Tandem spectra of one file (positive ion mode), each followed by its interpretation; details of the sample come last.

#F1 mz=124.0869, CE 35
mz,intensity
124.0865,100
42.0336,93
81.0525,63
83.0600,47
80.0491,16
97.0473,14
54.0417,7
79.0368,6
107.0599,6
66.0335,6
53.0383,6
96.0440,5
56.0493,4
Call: Ion formula C6H10N3+; adduct and structure open. Retention 1.6 min.
Fragment ions: 124.0865 C6H10N3+ precursor | 107.0599 C6H7N2+ (NH3 lost) | 83.0600 C4H7N2+ (C2H3N lost) | 80.0491 C5H6N+ (CH4N2 lost) | 66.0335 C4H4N+ (C2H6N2 lost) | 56.0493 C3H6N+ (C3H4N2 lost) | 53.0383 C4H5+ (C2H5N3 lost) | 42.0336 C2H4N+ (C4H6N2 lost)

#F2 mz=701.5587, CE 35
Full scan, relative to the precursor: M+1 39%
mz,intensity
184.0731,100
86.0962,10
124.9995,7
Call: [M+H]+ of SM 34:2;O2, C39H77N2O6P. Retention 1.6 min.
Fragment ions: 184.0731 C5H15NO4P+ | 124.9995 C2H6O4P+ | 86.0962 C5H12N+

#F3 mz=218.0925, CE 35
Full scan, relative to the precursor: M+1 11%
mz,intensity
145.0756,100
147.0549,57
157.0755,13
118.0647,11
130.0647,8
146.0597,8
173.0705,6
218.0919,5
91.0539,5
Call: Likely formula C11H11N3O2 ([M+H]+, ion C11H12N3O2+). Retention 1.7 min.
Fragment ions: 218.0919 C11H12N3O2+ precursor | 173.0705 C10H9N2O+ (CH3NO lost) | 157.0755 C10H9N2+ (CH3NO2 lost) | 147.0549 C8H7N2O+ (C3H5NO lost) | 146.0597 C9H8NO+ (C2H4N2O lost) | 145.0756 C9H9N2+ (C2H3NO2 lost) | 130.0647 C9H8N+ (C2H4N2O2 lost) | 118.0647 C8H8N+ (C3H4N2O2 lost) | 91.0539 C7H7+ (C4H5N3O2 lost)

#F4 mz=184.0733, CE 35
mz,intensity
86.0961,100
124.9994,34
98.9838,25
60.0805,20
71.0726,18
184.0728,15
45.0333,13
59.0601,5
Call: Phosphocholine, C5H14NO4P, [M+H]+, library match (level 2). SMILES C[N+](C)(C)CCOP(=O)([O-])O No standard was run, so an isomer is possible. Compound class: Organic nitrogen compounds / Organonitrogen compounds. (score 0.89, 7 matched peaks) Possibly an in-source product of F2. Retention 1.7 min.
Fragment ions: 184.0728 C5H15NO4P+ precursor | 124.9994 C2H6O4P+ (C3H9N lost) | 98.9838 H4O4P+ (C5H11N lost) | 86.0961 C5H12N+ (H3PO4 lost) | 60.0805 C3H10N+ protonated trimethylamine | 45.0333 C2H5O+ (C3H10NO3P lost)

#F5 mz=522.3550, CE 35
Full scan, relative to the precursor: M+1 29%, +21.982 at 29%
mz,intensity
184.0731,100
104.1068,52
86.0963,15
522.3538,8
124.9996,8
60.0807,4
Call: Lipid: LPC 18:1 (C26H52NO7P, [M+H]+). Double-bond position and branching are not determined. Retention 1.7 min.
Fragment ions: 522.3538 C26H53NO7P+ precursor | 184.0731 C5H15NO4P+ | 124.9996 C2H6O4P+ | 104.1068 C5H14NO+ | 86.0963 C5H12N+ | 60.0807 C3H10N+

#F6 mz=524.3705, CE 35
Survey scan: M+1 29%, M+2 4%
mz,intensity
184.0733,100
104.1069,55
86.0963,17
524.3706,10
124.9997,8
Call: Lipid: LPC 18:0 (C26H54NO7P, [M+H]+). Retention 1.7 min.
Fragment ions: 524.3706 C26H55NO7P+ precursor | 184.0733 C5H15NO4P+ | 124.9997 C2H6O4P+ | 104.1069 C5H14NO+ | 86.0963 C5H12N+

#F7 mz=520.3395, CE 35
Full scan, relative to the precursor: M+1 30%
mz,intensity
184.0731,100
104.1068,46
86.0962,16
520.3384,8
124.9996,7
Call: Lipid: LPC 18:2 (C26H50NO7P, [M+H]+). Retention 1.7 min.
Fragment ions: 520.3384 C26H51NO7P+ precursor | 184.0731 C5H15NO4P+ | 124.9996 C2H6O4P+ | 104.1068 C5H14NO+ | 86.0962 C5H12N+

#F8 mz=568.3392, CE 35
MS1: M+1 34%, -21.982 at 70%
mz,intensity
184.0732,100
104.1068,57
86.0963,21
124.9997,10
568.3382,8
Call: Level 3: LPC 22:6 | C30H50NO7P | [M+H]+. Double-bond position and branching are not determined. Retention 1.7 min.
Fragment ions: 568.3382 C30H51NO7P+ precursor | 184.0732 C5H15NO4P+ | 124.9997 C2H6O4P+ | 104.1068 C5H14NO+ | 86.0963 C5H12N+

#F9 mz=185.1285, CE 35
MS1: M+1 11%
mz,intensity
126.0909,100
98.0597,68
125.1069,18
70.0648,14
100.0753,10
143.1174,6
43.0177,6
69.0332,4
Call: Ion formula C9H17N2O2+; adduct and structure open. Likely class: Pyrrolidines. Retention 1.7 min.
Fragment ions: 143.1174 C7H15N2O+ (C2H2O lost) | 126.0909 C7H12NO+ (C2H5NO lost) | 125.1069 C7H13N2+ (C2H4O2 lost) | 100.0753 C5H10NO+ (C4H7NO lost) | 98.0597 C5H8NO+ (C4H9NO lost) | 70.0648 C4H8N+ (C5H9NO2 lost) | 69.0332 C4H5O+ (C5H12N2O lost) | 43.0177 C2H3O+ (C7H14N2O lost)

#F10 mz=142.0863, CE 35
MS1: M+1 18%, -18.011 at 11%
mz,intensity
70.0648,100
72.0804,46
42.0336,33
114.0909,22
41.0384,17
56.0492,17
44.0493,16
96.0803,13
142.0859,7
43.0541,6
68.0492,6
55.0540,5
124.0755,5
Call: Ion formula C7H12NO2+; adduct and structure open. Retention 1.9 min.
Fragment ions: 142.0859 C7H12NO2+ precursor | 124.0755 C7H10NO+ (H2O lost) | 114.0909 C6H12NO+ (CO lost) | 96.0803 C6H10N+ (CH2O2 lost) | 72.0804 C4H10N+ (C3H2O2 lost) | 70.0648 C4H8N+ (C3H4O2 lost) | 68.0492 C4H6N+ (C3H6O2 lost) | 56.0492 C3H6N+ (C4H6O2 lost) | 55.0540 C4H7+ (C3H5NO2 lost) | 44.0493 C2H6N+ (C5H6O2 lost) | 43.0541 C3H7+ (C4H5NO2 lost) | 42.0336 C2H4N+ (C5H8O2 lost) | 41.0384 C3H5+ (C4H7NO2 lost)

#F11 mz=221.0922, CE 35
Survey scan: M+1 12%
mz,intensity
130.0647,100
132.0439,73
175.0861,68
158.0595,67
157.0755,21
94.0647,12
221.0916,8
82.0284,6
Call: Likely formula C11H12N2O3 ([M+H]+, ion C11H13N2O3+). Retention 2.0 min.
Fragment ions: 221.0916 C11H13N2O3+ precursor | 175.0861 C10H11N2O+ (CH2O2 lost) | 158.0595 C10H8NO+ (CH5NO2 lost) | 157.0755 C10H9N2+ (CH2O2 + H2O lost) | 132.0439 C8H6NO+ (C3H7NO2 lost) | 130.0647 C9H8N+ (C2H5NO3 lost) | 94.0647 C6H8N+ (C5H5NO3 lost) | 82.0284 C4H4NO+ (C7H9NO2 lost)
Ranked candidates for C11H12N2O3 [M+H]+: Oxindolylalanine, NC(CC1C(=O)Nc2ccccc21)C(=O)O (0.47) | O=C(O)C1CC2c3ccccc3NOC2N1 (0.07) | O=C(O)C1CC2(O)c3ccccc3NC2N1 (0.04) | O=C(O)C1NC2Nc3ccccc3C2C1O (0.04) | other (0.38)

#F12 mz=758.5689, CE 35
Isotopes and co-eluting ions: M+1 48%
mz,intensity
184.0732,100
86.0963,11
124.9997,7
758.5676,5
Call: [M+H]+ of PC 34:2, C42H80NO8P. Retention 2.0 min.
Fragment ions: 758.5676 C42H81NO8P+ precursor | 184.0732 C5H15NO4P+ | 124.9997 C2H6O4P+ | 86.0963 C5H12N+

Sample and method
Organism or sample type: Homo sapiens
Acquired on: Thermo Orbitrap Fusion Lumos Tribrid
Time: day 28 after CAR T infusion
Method: HILIC positive
Clinical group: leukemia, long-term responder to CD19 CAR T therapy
Treatment: CD19 CAR T cell therapy
Material: bone marrow serum
Run details: sample source: Bone marrow serum
Study: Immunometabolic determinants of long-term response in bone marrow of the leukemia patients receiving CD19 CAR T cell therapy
